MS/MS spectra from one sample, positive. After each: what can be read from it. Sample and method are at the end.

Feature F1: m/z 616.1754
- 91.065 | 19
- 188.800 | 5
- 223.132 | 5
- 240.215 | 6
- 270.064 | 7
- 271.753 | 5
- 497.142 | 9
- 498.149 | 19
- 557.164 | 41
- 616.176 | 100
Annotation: Not annotated. Elutes at 6.2 min.

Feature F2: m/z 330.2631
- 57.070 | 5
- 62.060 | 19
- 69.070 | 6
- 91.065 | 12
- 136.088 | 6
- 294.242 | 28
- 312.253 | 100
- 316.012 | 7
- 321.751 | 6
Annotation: Ion C18H36NO4+, likely [M+H]+ of C18H35NO4; structure open. Elutes at 6.2 min.
Possible structures for C18H35NO4 [M+H]+ (probability): O=C(O)CCCCCCCCCCCCCCC(=O)NCCO (in silico): 0.14; CC(C)CCCCCCCCCC(CC(=O)NCCO)C(=O)O: 0.05; something else: 0.81
Peaks: 57.070 C4H9+; 62.060 C2H8NO+; 69.070 C5H9+; 294.242 C18H32NO2+ loss of 2 H2O; 312.253 C18H34NO3+ loss of H2O

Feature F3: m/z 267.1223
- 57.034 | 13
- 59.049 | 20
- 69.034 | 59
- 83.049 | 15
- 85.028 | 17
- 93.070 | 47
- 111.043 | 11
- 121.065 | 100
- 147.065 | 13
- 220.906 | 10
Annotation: The ion is C14H19O5+. Elutes at 6.3 min.
Peaks: 57.034 C3H5O+; 59.049 C3H7O+; 69.034 C4H5O+; 83.049 C5H7O+; 85.028 C4H5O2+; 93.070 C7H9+; 111.043 C6H7O2+; 121.065 C8H9O+; 147.065 C6H11O4+

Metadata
Source: Mus musculus
Acquired on: Q Exactive
Preparation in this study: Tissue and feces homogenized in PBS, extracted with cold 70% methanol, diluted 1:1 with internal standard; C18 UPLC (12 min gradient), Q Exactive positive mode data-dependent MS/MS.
Run details: extract: 70% methanol; genotype: wild type; material: liver
Dataset: BAAT knockout mouse metabolome
